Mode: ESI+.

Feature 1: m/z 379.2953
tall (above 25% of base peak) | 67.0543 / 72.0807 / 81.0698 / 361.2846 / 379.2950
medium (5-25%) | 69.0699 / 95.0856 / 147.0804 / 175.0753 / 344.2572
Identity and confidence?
Peaks explained: 361.2846 C22H37N2O2+, 72.0807 C4H10N+. C22H39N2O3+; most likely C22H38N2O3 as [M+H]+. No structure assigned. Eluted at 346 s.

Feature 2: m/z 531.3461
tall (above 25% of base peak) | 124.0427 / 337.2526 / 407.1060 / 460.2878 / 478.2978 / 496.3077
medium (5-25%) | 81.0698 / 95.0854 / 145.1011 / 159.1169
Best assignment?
Fragment formulas: 478.2978 C27H44NO4S+, 124.0427 C3H10NO2S+. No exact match. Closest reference: Taurocholic acid, CC(CCC(=O)NCCS(=O)(=O)O)C1CCC2C3C(O)CC4CC(O)CCC4(C)C3CC(O)C12C ([M+NH4]+ 533.3255), shifted by -1.9793 (+CH2 -O). Likely C27H47NO6S, observed as [M+NH4]+. The link is tentative. Eluted at 346 s.

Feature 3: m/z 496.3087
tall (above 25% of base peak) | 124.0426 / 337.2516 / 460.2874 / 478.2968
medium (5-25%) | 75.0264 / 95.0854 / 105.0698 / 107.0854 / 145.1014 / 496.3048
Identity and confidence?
Assigned ions: 337.2516 C24H33O+, 124.0426 C3H10NO2S+, 107.0854 C8H11+. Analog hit: (((3a,7a,14a)-3,7,14-trihydroxy-24-oxocholan-24-yl)amino)ethanesulfonic acid | CC(CCC(=O)NCCS(=O)(=O)O)C1CCC2(O)C3C(O)CC4CC(O)CCC4(C)C3CCC12C | [M+H-H2O]+ | delta -1.9793 | +CH2 -O. That gives C27H46NO5S+. Treat the relationship as a lead only. May be an in-source fragment of scan 2. Eluted at 346 s.

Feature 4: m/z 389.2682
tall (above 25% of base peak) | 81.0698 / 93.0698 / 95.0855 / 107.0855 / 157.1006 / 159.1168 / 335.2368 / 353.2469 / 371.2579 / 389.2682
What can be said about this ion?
Main product ions: 371.2579 C24H35O3+, 353.2469 C24H33O2+, 335.2368 C24H31O+. The ion is C24H37O4+. Class: Steroids and steroid derivatives. Eluted at 347 s.

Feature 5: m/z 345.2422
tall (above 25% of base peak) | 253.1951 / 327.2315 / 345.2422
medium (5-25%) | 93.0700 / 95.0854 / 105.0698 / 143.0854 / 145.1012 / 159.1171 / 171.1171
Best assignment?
The ion is C22H33O3+. Class: Steroids and steroid derivatives. Possibly formed in the source. Eluted at 347 s.

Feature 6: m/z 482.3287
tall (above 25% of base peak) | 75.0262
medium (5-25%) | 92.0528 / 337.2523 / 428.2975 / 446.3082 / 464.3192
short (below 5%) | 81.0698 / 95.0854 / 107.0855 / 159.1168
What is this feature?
Main product ions: 446.3082 C27H44NO2S+, 428.2975 C27H42NOS+, 92.0528 C3H10NS+, 75.0262 C3H7S+. C27H48NO4S+; most likely C27H47NO4S as [M+H]+. No structure assigned. Class: Steroids and steroid derivatives. Eluted at 347 s.
Possible structures for C27H47NO4S [M+H]+ (probability): CSCCNC(=O)CCC(C)C1CCC2C3C(O)CC4CC(O)CCC4(C)C3CC(O)C12C (45%); CSCCNC(=O)CCC(C)C1CCC2C3C(O)C(O)C4CC(O)CCC4(C)C3CCC12C (14%); CSCCNC(=O)CCC(C)C1C(O)CC2C3C(O)CC4CC(O)CCC4(C)C3CCC21C (in silico) (3%); not listed (38%)

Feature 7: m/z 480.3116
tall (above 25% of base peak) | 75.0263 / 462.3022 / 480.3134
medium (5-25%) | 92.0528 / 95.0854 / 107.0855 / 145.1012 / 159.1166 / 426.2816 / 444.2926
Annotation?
Fragments: 462.3022 C27H44NO3S+, 75.0263 C3H7S+. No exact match. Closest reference: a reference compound, CSCCNC1CCC2(C)C(C1)CC(O)C1C2CC(O)C2(C)C(C(C)CCC(=O)O)CCC12 ([M+H]+ 482.3299), shifted by -2.0157 (-H2). Formula C27H45NO4S, [M+H]+. The link is tentative. Eluted at 348 s.

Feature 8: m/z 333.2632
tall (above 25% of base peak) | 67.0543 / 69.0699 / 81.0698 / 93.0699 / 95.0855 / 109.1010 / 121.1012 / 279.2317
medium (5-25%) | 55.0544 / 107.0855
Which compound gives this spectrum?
Assigned ions: 279.2317 C18H31O2+, 81.0698 C6H9+. C18H37O5+; most likely C18H36O5 as [M+H]+. No structure assigned. Class: Fatty Acyls. Eluted at 348 s.
Possible structures for C18H36O5 [M+H]+ (probability): CCCCCC(O)C(O)CC(O)CCCCCCCCC(=O)O (in silico) (5%); 9,10,13-trihydroxystearic acid, CCCCCC(O)CCC(O)C(O)CCCCCCCC(=O)O (4%); 9,12,13-trihydroxyoctadecanoic acid, CCCCCC(O)C(O)CCC(O)CCCCCCCC(=O)O (in silico) (3%); not listed (88%)

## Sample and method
Organism or sample type: Mus musculus
Mass spectrometer: Q Exactive
Genotype: Baat knockout
Material: feces
Extract: 70% methanol
Title: BAAT knockout mouse metabolome
